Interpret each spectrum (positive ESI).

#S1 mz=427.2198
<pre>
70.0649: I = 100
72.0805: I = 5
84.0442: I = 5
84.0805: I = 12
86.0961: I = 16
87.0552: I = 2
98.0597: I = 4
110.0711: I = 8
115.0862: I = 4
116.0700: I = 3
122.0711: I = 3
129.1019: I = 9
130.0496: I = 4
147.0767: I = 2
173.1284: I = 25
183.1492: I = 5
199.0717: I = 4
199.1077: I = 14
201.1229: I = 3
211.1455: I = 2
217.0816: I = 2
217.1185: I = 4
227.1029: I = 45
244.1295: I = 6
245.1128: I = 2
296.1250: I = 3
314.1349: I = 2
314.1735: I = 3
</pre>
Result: Ion C19H31N4O7+, likely [M+H]+ of C19H30N4O7; structure open. Confidence 0.94. RT = 2.2 min.
Peak assignments: 244.1295 C10H18N3O4+; 227.1029 C10H15N2O4+; 199.1077 C9H15N2O3+; 183.1492 C10H19N2O+; 173.1284 C8H17N2O2+; 129.1019 C6H13N2O+; 110.0711 C5H8N3+; 86.0961 C5H12N+; 84.0805 C5H10N+; 84.0442 C4H6NO+; 72.0805 C4H10N+; 70.0649 C4H8N+

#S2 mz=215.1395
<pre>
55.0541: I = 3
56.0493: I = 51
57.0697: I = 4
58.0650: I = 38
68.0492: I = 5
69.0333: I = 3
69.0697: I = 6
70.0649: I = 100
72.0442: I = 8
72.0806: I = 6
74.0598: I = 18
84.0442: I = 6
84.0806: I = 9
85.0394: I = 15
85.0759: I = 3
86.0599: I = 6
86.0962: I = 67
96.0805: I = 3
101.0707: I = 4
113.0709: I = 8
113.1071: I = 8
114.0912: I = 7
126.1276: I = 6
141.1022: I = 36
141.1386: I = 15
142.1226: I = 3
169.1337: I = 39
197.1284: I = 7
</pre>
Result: Ion formula C10H19N2O3+; adduct and structure open. Confidence 1.00. RT = 2.3 min.
Peak assignments: 197.1284 C10H17N2O2+ (H2O lost); 169.1337 C9H17N2O+ (CH2O2 lost); 141.1386 C8H17N2+ (C2H2O3 lost); 141.1022 C7H13N2O+ (C3H6O2 lost); 126.1276 C8H16N+ (C2H3NO3 lost); 114.0912 C6H12NO+; 113.1071 C6H13N2+; 113.0709 C5H9N2O+; 86.0962 C5H12N+; 86.0599 C4H8NO+; 85.0394 C3H5N2O+; 84.0806 C5H10N+; 84.0442 C4H6NO+; 74.0598 C3H8NO+; 72.0806 C4H10N+; 72.0442 C3H6NO+; 70.0649 C4H8N+; 69.0697 C5H9+; 68.0492 C4H6N+; 58.0650 C3H8N+; 57.0697 C4H9+; 56.0493 C3H6N+

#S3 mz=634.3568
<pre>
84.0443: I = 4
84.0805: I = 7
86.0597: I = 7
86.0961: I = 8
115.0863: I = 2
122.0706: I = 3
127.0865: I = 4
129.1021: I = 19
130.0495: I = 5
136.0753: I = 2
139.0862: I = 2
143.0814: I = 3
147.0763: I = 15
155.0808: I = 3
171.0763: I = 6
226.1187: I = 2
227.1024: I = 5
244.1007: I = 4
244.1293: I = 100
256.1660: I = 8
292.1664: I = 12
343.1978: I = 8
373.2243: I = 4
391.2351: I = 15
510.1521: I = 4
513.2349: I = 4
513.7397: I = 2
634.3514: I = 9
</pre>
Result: Ion C30H48N7O8+, likely [M+H]+ of C30H47N7O8; structure open. Class: Carboxylic acids and derivatives. Confidence 0.96. RT = 2.3 min.
Peak assignments: 634.3514 C30H48N7O8+ (precursor); 391.2351 C20H31N4O4+; 373.2243 C20H29N4O3+; 343.1978 C15H27N4O5+; 292.1664 C15H22N3O3+; 256.1660 C12H22N3O3+; 227.1024 C10H15N2O4+; 171.0763 C7H11N2O3+; 147.0763 C5H11N2O3+; 130.0495 C5H8NO3+; 129.1021 C6H13N2O+; 127.0865 C6H11N2O+; 86.0961 C5H12N+; 86.0597 C4H8NO+; 84.0805 C5H10N+
Ranked candidates for C30H47N7O8 [M+H]+: CC(C)C(NC(=O)C(CCCCN)NC(=O)C(N)Cc1ccc(O)cc1)C(=O)N1CCCC1C(=O)NC(CCC(N)=O)C(=O)O (in silico): 0.21; CC(C)C(NC(=O)C(Cc1ccc(O)cc1)NC(=O)C(N)CCCCN)C(=O)N1CCCC1C(=O)NC(CCC(N)=O)C(=O)O (in silico): 0.04; none of these: 0.75

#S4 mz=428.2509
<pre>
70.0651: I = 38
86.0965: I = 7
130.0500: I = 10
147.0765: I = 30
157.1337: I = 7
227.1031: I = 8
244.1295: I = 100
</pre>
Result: Ion C19H34N5O6+, likely [M+H]+ of C19H33N5O6; structure open. Class: Polypeptides. Confidence 1.00. RT = 2.3 min.
Peak assignments: 244.1295 C10H18N3O4+; 227.1031 C10H15N2O4+; 157.1337 C8H17N2O+; 147.0765 C5H11N2O3+; 130.0500 C5H8NO3+; 86.0965 C5H12N+; 70.0651 C4H8N+
Ranked candidates for C19H33N5O6 [M+H]+: CCC(C)C(NC(=O)C(C)N)C(=O)N1CCCC1C(=O)NC(CCC(N)=O)C(=O)O (in silico): 0.10; CC(C)CC(NC(=O)C(C)N)C(=O)N1CCCC1C(=O)NC(CCC(N)=O)C(=O)O (in silico): 0.07; none of these: 0.83

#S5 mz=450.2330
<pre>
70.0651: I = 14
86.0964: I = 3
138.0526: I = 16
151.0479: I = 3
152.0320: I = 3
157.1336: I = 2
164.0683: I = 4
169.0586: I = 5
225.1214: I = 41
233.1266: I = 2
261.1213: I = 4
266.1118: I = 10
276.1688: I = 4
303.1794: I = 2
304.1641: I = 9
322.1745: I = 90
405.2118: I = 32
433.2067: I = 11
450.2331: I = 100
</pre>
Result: Ion C19H33N5NaO6+, likely [M+Na]+ of C19H33N5O6; structure open. Class: Polypeptides. Confidence 0.98. RT = 2.3 min.
Peak assignments: 450.2331 C19H33N5NaO6+ (precursor); 433.2067 C19H30N4NaO6+ (NH3 lost); 405.2118 C18H30N4NaO5+ (CH3NO lost); 322.1745 C14H25N3NaO4+; 276.1688 C13H23N3NaO2+; 266.1118 C10H17N3NaO4+; 261.1213 C12H18N2NaO3+; 225.1214 C9H18N2NaO3+; 169.0586 C5H10N2NaO3+; 164.0683 C7H11NNaO2+; 138.0526 C5H9NNaO2+; 70.0651 C4H8N+
Ranked candidates for C19H33N5O6 [M+Na]+: CC(C)CC(NC(=O)C(C)N)C(=O)N1CCCC1C(=O)NC(CCC(N)=O)C(=O)O (in silico): 0.14; CCC(C)C(NC(=O)C(C)N)C(=O)N1CCCC1C(=O)NC(CCC(N)=O)C(=O)O (in silico): 0.05; none of these: 0.81

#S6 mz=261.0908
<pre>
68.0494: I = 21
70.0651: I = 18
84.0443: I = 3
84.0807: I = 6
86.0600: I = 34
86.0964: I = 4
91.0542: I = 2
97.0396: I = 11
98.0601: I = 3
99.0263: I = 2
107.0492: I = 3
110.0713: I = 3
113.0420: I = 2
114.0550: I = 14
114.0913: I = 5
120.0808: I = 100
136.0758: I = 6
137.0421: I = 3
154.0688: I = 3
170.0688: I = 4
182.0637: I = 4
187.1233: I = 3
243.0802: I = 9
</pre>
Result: Best ion formula, uncertain: C10H17N2O4S+. Confidence 0.68. RT = 2.3 min.
Peak assignments: 243.0802 C10H15N2O3S+ (H2O lost); 182.0637 C9H12NOS+ (CH5NO3 lost); 136.0758 C8H10NO+; 120.0808 C8H10N+; 114.0913 C6H12NO+; 114.0550 C5H8NO2+; 97.0396 C4H5N2O+; 86.0600 C4H8NO+; 84.0807 C5H10N+; 70.0651 C4H8N+; 68.0494 C4H6N+

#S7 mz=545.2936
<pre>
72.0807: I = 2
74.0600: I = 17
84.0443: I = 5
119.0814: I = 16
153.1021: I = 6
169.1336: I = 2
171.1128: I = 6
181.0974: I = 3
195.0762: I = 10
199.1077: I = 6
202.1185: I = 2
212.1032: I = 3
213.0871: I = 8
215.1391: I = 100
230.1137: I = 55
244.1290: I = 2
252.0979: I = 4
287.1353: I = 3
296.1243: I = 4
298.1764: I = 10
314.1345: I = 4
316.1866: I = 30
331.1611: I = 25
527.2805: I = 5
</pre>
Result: Ion C23H41N6O9+, likely [M+H]+ of C23H40N6O9; structure open. Confidence 0.98. RT = 2.3 min.
Peak assignments: 527.2805 C23H39N6O8+ (H2O lost); 331.1611 C13H23N4O6+; 316.1866 C14H26N3O5+; 314.1345 C13H20N3O6+; 298.1764 C14H24N3O4+; 296.1243 C13H18N3O5+; 252.0979 C11H14N3O4+; 230.1137 C9H16N3O4+; 215.1391 C10H19N2O3+; 213.0871 C9H13N2O4+; 199.1077 C9H15N2O3+; 195.0762 C9H11N2O3+; 171.1128 C8H15N2O2+; 153.1021 C8H13N2O+; 119.0814 C4H11N2O2+; 84.0443 C4H6NO+; 74.0600 C3H8NO+
Ranked candidates for C23H40N6O9 [M+H]+: CC(C)C(NC(=O)C1CCCN1C(=O)C(NC(=O)C(CCC(N)=O)NC(=O)C(N)C(C)O)C(C)O)C(=O)O (in silico): 0.22; none of these: 0.78

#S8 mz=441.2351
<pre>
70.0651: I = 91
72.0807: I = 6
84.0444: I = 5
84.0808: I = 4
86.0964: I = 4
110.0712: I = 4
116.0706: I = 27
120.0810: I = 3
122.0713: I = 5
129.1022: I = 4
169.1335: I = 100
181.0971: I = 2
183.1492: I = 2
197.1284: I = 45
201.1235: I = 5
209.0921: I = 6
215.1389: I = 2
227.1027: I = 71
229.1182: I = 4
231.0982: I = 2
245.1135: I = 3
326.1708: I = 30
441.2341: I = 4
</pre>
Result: Ion C20H33N4O7+, likely [M+H]+ of C20H32N4O7; structure open. Class: Polypeptides. Confidence 0.97. RT = 2.3 min.
Peak assignments: 441.2341 C20H33N4O7+ (precursor); 326.1708 C15H24N3O5+; 229.1182 C10H17N2O4+; 227.1027 C10H15N2O4+; 209.0921 C10H13N2O3+; 201.1235 C9H17N2O3+; 197.1284 C10H17N2O2+; 169.1335 C9H17N2O+; 122.0713 C6H8N3+; 116.0706 C5H10NO2+; 86.0964 C5H12N+; 84.0808 C5H10N+; 84.0444 C4H6NO+; 72.0807 C4H10N+; 70.0651 C4H8N+
Ranked candidates for C20H32N4O7 [M+H]+: CC(C)C(NC(=O)C1CCCN1)C(=O)NC(CCC(=O)O)C(=O)N1CCCC1C(=O)O (in silico): 0.22; none of these: 0.78

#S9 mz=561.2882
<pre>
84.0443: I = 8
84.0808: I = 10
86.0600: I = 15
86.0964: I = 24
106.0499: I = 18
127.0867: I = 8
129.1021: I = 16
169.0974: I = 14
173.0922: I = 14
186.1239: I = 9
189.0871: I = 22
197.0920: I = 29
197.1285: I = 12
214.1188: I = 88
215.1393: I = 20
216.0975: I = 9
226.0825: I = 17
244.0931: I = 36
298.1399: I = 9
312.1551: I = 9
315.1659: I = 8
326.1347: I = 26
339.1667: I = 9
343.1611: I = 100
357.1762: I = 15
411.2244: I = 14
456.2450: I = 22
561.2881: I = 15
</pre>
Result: Ion C23H41N6O10+, likely [M+H]+ of C23H40N6O10; structure open. Class: Carboxylic acids and derivatives. Confidence 0.96. RT = 2.3 min.
Peak assignments: 561.2881 C23H41N6O10+ (precursor); 456.2450 C20H34N5O7+; 339.1667 C15H23N4O5+; 326.1347 C14H20N3O6+; 312.1551 C14H22N3O5+; 298.1399 C13H20N3O5+; 244.0931 C9H14N3O5+; 226.0825 C9H12N3O4+; 216.0975 C8H14N3O4+; 215.1393 C10H19N2O3+; 214.1188 C9H16N3O3+; 197.1285 C10H17N2O2+; 197.0920 C9H13N2O3+; 189.0871 C7H13N2O4+; 186.1239 C8H16N3O2+; 173.0922 C7H13N2O3+; 169.0974 C8H13N2O2+; 129.1021 C6H13N2O+; 127.0867 C6H11N2O+; 106.0499 C3H8NO3+; 86.0964 C5H12N+; 86.0600 C4H8NO+; 84.0808 C5H10N+; 84.0443 C4H6NO+
Ranked candidates for C23H40N6O10 [M+H]+: CCC(C)C(NC(=O)C(CCC(=O)O)NC(=O)C(CC(N)=O)NC(=O)C(N)C(C)C)C(=O)NC(CO)C(=O)O (in silico): 0.15; none of these: 0.85

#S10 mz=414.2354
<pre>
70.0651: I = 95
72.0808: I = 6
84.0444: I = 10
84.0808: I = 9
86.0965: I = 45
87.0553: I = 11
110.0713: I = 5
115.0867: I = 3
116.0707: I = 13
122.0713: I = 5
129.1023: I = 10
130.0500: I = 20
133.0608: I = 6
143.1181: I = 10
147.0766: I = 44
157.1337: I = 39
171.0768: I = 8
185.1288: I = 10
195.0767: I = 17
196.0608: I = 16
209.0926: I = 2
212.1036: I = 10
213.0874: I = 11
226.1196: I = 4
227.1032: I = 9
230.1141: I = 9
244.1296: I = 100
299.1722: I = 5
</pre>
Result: Ion C18H32N5O6+, likely [M+H]+ of C18H31N5O6; structure open. Confidence 0.93. RT = 2.3 min.
Peak assignments: 299.1722 C13H23N4O4+; 244.1296 C10H18N3O4+; 230.1141 C9H16N3O4+; 227.1032 C10H15N2O4+; 213.0874 C9H13N2O4+; 212.1036 C9H14N3O3+; 195.0767 C9H11N2O3+; 185.1288 C9H17N2O2+; 171.0768 C7H11N2O3+; 157.1337 C8H17N2O+; 147.0766 C5H11N2O3+; 143.1181 C7H15N2O+; 133.0608 C4H9N2O3+; 130.0500 C5H8NO3+; 129.1023 C6H13N2O+; 122.0713 C6H8N3+; 116.0707 C5H10NO2+; 110.0713 C5H8N3+; 87.0553 C3H7N2O+; 86.0965 C5H12N+; 84.0808 C5H10N+; 84.0444 C4H6NO+; 72.0808 C4H10N+; 70.0651 C4H8N+

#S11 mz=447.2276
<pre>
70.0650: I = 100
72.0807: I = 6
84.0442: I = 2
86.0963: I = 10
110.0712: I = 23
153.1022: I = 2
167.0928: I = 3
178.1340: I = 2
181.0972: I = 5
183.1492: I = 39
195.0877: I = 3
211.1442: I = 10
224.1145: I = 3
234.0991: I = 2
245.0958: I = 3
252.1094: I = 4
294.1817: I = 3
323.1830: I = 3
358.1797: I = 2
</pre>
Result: Ion C19H35N4O6S+, likely [M+H]+ of C19H34N4O6S; structure open. Class: Polypeptides. Confidence 0.95. RT = 2.3 min.
Peak assignments: 211.1442 C11H19N2O2+; 183.1492 C10H19N2O+; 181.0972 C9H13N2O2+; 110.0712 C5H8N3+; 86.0963 C5H12N+; 72.0807 C4H10N+; 70.0650 C4H8N+
Ranked candidates for C19H34N4O6S [M+H]+: CSCCC(NC(=O)C(CO)NC(=O)C1CCCN1C(=O)C(N)CC(C)C)C(=O)O (in silico): 0.09; CCC(C)C(N)C(=O)N1CCCC1C(=O)NC(CO)C(=O)NC(CCSC)C(=O)O (in silico): 0.03; none of these: 0.88

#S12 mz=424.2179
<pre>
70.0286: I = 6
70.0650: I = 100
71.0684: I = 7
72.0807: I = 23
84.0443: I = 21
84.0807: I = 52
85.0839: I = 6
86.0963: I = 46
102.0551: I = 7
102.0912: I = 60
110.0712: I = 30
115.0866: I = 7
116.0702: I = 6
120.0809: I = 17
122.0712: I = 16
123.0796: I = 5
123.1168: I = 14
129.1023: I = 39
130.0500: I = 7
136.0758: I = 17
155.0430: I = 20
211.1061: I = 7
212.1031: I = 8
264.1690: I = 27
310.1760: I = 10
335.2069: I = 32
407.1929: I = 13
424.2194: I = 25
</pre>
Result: Ion C17H31N5NaO6+, likely [M+Na]+ of C17H31N5O6; structure open. Class: Polypeptides. Another ion of the same compound would help confirm this. Confidence 0.93. RT = 2.3 min.
Peak assignments: 424.2194 C17H31N5NaO6+ (precursor); 310.1760 C15H24N3O4+; 264.1690 C12H23N3NaO2+; 212.1031 C9H14N3O3+; 211.1061 C8H16N2NaO3+; 155.0430 C4H8N2NaO3+; 136.0758 C8H10NO+; 130.0500 C5H8NO3+; 129.1023 C6H13N2O+; 123.1168 C9H15+; 123.0796 C8H11O+; 122.0712 C6H8N3+; 120.0809 C8H10N+; 116.0702 C5H10NO2+; 115.0866 C5H11N2O+; 110.0712 C5H8N3+; 102.0912 C5H12NO+; 102.0551 C4H8NO2+; 86.0963 C5H12N+; 84.0807 C5H10N+; 84.0443 C4H6NO+; 72.0807 C4H10N+; 70.0650 C4H8N+; 70.0286 C3H4NO+

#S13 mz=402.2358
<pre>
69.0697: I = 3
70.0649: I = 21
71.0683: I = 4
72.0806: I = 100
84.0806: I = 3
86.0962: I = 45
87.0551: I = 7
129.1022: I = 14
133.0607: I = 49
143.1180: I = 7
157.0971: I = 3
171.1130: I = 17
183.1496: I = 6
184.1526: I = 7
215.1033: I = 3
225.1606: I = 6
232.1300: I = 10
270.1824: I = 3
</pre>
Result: Ion C17H32N5O6+, likely [M+H]+ of C17H31N5O6; structure open. Class: Polypeptides. Confidence 0.99. RT = 2.4 min.
Peak assignments: 232.1300 C9H18N3O4+; 225.1606 C12H21N2O2+; 183.1496 C10H19N2O+; 171.1130 C8H15N2O2+; 143.1180 C7H15N2O+; 133.0607 C4H9N2O3+; 129.1022 C6H13N2O+; 87.0551 C3H7N2O+; 86.0962 C5H12N+; 72.0806 C4H10N+; 70.0649 C4H8N+
Ranked candidates for C17H31N5O6 [M+H]+: CCC(C)C(N)C(=O)NCC(=O)NC(C(=O)NC(CC(N)=O)C(=O)O)C(C)C (in silico): 0.10; CC(C)CC(N)C(=O)NCC(=O)NC(C(=O)NC(CC(N)=O)C(=O)O)C(C)C (in silico): 0.06; none of these: 0.84

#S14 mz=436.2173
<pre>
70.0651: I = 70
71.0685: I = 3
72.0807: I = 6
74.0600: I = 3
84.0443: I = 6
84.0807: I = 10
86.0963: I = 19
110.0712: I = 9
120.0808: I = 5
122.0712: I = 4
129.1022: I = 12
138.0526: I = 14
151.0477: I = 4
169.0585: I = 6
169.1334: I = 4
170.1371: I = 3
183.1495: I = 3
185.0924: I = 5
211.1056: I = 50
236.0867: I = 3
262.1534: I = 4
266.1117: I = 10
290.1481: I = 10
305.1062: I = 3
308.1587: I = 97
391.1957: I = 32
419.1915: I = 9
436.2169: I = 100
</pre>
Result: Ion C18H31N5NaO6+, likely [M+Na]+ of C18H31N5O6; structure open. Confidence 0.96. RT = 2.4 min.
Peak assignments: 436.2169 C18H31N5NaO6+ (precursor); 419.1915 C18H28N4NaO6+ (NH3 lost); 391.1957 C17H28N4NaO5+ (CH3NO lost); 308.1587 C13H23N3NaO4+; 290.1481 C13H21N3NaO3+; 266.1117 C10H17N3NaO4+; 262.1534 C12H21N3NaO2+; 211.1056 C8H16N2NaO3+; 185.0924 C8H13N2O3+; 169.1334 C9H17N2O+; 169.0585 C5H10N2NaO3+; 151.0477 C5H8N2NaO2+; 138.0526 C5H9NNaO2+; 129.1022 C6H13N2O+; 120.0808 C8H10N+; 110.0712 C5H8N3+; 86.0963 C5H12N+; 84.0807 C5H10N+; 84.0443 C4H6NO+; 72.0807 C4H10N+; 70.0651 C4H8N+

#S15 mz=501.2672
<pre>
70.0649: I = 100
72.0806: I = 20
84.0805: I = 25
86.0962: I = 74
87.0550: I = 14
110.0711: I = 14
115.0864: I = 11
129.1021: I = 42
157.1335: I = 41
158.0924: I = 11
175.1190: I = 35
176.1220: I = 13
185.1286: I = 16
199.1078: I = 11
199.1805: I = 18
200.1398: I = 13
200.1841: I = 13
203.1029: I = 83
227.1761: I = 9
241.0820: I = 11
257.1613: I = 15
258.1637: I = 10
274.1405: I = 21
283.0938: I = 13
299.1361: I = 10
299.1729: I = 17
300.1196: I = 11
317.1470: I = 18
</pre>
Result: Ion C21H37N6O8+, likely [M+H]+ of C21H36N6O8; structure open. Class: Polypeptides. Confidence 0.93. RT = 2.4 min.
Peak assignments: 300.1196 C12H18N3O6+; 299.1729 C15H25NO5+•; 283.0938 C12H15N2O6+; 274.1405 C11H20N3O5+; 257.1613 C11H21N4O3+; 241.0820 C10H13N2O5+; 227.1761 C12H23N2O2+; 203.1029 C8H15N2O4+; 200.1398 C9H18N3O2+; 199.1805 C11H23N2O+; 199.1078 C9H15N2O3+; 185.1286 C9H17N2O2+; 175.1190 C6H15N4O2+; 158.0924 C6H12N3O2+; 157.1335 C8H17N2O+; 129.1021 C6H13N2O+; 115.0864 C5H11N2O+; 110.0711 C5H8N3+; 87.0550 C3H7N2O+; 86.0962 C5H12N+; 84.0805 C5H10N+; 72.0806 C4H10N+; 70.0649 C4H8N+
Ranked candidates for C21H36N6O8 [M+H]+: CC(C)CC(NC(=O)C(C)N)C(=O)NC(CC(N)=O)C(=O)N1CCCC1C(=O)NC(CO)C(=O)O (in silico): 0.16; CC(C)CC(NC(=O)C(C)N)C(=O)NC(CC(N)=O)C(=O)NC(CO)C(=O)N1CCCC1C(=O)O: 0.03; none of these: 0.81

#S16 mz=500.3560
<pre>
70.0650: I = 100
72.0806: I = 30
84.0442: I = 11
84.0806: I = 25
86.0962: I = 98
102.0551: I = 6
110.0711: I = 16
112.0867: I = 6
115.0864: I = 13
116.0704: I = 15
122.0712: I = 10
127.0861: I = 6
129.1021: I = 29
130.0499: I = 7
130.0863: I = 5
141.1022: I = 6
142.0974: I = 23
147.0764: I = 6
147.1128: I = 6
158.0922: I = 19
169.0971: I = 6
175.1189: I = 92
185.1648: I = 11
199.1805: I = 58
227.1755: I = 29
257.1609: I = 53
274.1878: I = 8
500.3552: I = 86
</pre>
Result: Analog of leucylisoleucylarginine (CCC(C)C(NC(=O)C(N)CC(C)C)C(=O)NC(CCCN=C(N)N)C(=O)O); mass difference +99.0684, +C5H9NO. Likely C23H45N7O5, observed as [M+H]+. The link is tentative. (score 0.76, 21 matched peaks). RT = 2.4 min.
Peak assignments: 500.3552 C23H46N7O5+ (precursor); 274.1878 C11H24N5O3+; 257.1609 C11H21N4O3+; 227.1755 C12H23N2O2+; 199.1805 C11H23N2O+; 185.1648 C10H21N2O+; 175.1189 C6H15N4O2+; 158.0922 C6H12N3O2+; 147.1128 C6H15N2O2+; 130.0863 C6H12NO2+; 130.0499 C5H8NO3+; 129.1021 C6H13N2O+; 116.0704 C5H10NO2+; 115.0864 C5H11N2O+; 112.0867 C5H10N3+; 110.0711 C5H8N3+; 102.0551 C4H8NO2+; 86.0962 C5H12N+; 84.0806 C5H10N+; 84.0442 C4H6NO+; 72.0806 C4H10N+; 70.0650 C4H8N+

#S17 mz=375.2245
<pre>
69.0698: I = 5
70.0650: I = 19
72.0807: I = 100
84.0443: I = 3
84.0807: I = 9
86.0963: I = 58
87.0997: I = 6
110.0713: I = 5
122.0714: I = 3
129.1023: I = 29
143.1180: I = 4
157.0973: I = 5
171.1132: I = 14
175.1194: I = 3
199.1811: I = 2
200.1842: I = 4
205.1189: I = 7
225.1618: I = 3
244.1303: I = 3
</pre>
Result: Ion formula C16H31N4O6+; adduct and structure open. Confidence 0.90. RT = 2.4 min.
Peak assignments: 205.1189 C8H17N2O4+; 171.1132 C8H15N2O2+; 157.0973 C7H13N2O2+; 129.1023 C6H13N2O+; 110.0713 C5H8N3+; 86.0963 C5H12N+; 84.0807 C5H10N+; 72.0807 C4H10N+; 70.0650 C4H8N+; 69.0698 C5H9+

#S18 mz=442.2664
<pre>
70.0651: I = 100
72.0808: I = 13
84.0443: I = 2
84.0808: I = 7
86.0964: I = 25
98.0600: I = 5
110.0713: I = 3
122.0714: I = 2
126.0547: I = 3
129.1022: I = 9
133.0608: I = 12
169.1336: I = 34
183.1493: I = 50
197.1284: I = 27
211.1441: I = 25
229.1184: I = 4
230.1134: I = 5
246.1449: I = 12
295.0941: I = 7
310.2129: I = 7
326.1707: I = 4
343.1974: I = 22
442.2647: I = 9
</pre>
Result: Ion C20H36N5O6+, likely [M+H]+ of C20H35N5O6; structure open. Confidence 1.00. RT = 2.4 min.
Peak assignments: 442.2647 C20H36N5O6+ (precursor); 343.1974 C15H27N4O5+ (C5H9NO lost); 310.2129 C16H28N3O3+; 246.1449 C10H20N3O4+; 230.1134 C9H16N3O4+; 211.1441 C11H19N2O2+; 197.1284 C10H17N2O2+; 183.1493 C10H19N2O+; 169.1336 C9H17N2O+; 133.0608 C4H9N2O3+; 129.1022 C6H13N2O+; 98.0600 C5H8NO+; 86.0964 C5H12N+; 84.0808 C5H10N+; 72.0808 C4H10N+; 70.0651 C4H8N+

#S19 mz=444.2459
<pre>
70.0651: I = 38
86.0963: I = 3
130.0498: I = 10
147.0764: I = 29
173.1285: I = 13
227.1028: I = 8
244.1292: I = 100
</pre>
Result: Ion C19H34N5O7+, likely [M+H]+ of C19H33N5O7; structure open. Confidence 0.97. RT = 2.4 min.
Peak assignments: 244.1292 C10H18N3O4+; 227.1028 C10H15N2O4+; 173.1285 C8H17N2O2+; 147.0764 C5H11N2O3+; 130.0498 C5H8NO3+; 70.0651 C4H8N+

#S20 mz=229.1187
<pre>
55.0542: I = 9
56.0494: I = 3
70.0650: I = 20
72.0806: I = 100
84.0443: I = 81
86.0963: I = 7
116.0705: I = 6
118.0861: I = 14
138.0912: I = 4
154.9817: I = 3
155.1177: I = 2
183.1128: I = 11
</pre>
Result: Ion formula C10H17N2O4+; adduct and structure open. Confidence 1.00. RT = 2.5 min.
Peak assignments: 183.1128 C9H15N2O2+ (CH2O2 lost); 138.0912 C8H12NO+ (C2H5NO3 lost); 118.0861 C5H12NO2+; 116.0705 C5H10NO2+; 86.0963 C5H12N+; 84.0443 C4H6NO+; 72.0806 C4H10N+; 70.0650 C4H8N+; 55.0542 C4H7+
Ranked candidates for C10H16N2O4 [M+H]+: Pyroglutamylvaline, CC(C)C(NC(=O)C1CCC(=O)N1)C(=O)O: 0.29; 3-(3,6-dioxo-5-propan-2-ylpiperazin-2-yl)propanoic acid, CC(C)C1NC(=O)C(CCC(=O)O)NC1=O: 0.07; none of these: 0.64

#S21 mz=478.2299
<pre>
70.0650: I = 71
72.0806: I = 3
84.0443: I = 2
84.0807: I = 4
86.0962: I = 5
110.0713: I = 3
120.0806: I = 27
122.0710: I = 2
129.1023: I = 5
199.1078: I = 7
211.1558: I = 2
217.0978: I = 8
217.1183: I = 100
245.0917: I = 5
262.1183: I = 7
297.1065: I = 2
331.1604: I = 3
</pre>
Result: Ion formula C22H32N5O7+; adduct and structure open. Class: Polypeptides. Confidence 1.00. RT = 2.5 min.
Peak assignments: 262.1183 C13H16N3O3+; 245.0917 C13H13N2O3+; 217.1183 C9H17N2O4+; 217.0978 C12H13N2O2+; 199.1078 C9H15N2O3+; 129.1023 C6H13N2O+; 120.0806 C8H10N+; 86.0962 C5H12N+; 84.0807 C5H10N+; 70.0650 C4H8N+

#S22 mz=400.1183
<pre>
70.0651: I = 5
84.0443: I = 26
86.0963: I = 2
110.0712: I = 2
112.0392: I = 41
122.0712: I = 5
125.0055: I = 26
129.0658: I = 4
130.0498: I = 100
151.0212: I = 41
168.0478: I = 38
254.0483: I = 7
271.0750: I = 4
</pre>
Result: Ion C16H22N3O7S+, likely [M+H]+ of C16H21N3O7S; structure open. Confidence 0.97. RT = 2.5 min.
Peak assignments: 271.0750 C11H15N2O4S+; 254.0483 C11H12NO4S+; 168.0478 C8H10NOS+; 151.0212 C8H7OS+; 130.0498 C5H8NO3+; 129.0658 C5H9N2O2+; 125.0055 C6H5OS+; 122.0712 C6H8N3+; 112.0392 C5H6NO2+; 84.0443 C4H6NO+; 70.0651 C4H8N+
Ranked candidates for C16H21N3O7S [M+H]+: NC(CCC(=O)NC(CSc1ccc(O)cc1)C(=O)NCC(=O)O)C(=O)O (in silico): 0.12; NC(CCC(=O)NC(CSc1ccccc1O)C(=O)NCC(=O)O)C(=O)O (in silico): 0.07; NC(CCC(=O)NC(CSc1cccc(O)c1)C(=O)NCC(=O)O)C(=O)O (in silico): 0.03; none of these: 0.78

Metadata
Organism: Escherichia coli
Mass spectrometer: Orbitrap ID-X
Sample metadata: extract: XAD resin; method: Orbitrap ID-X LC-MS/MS
Data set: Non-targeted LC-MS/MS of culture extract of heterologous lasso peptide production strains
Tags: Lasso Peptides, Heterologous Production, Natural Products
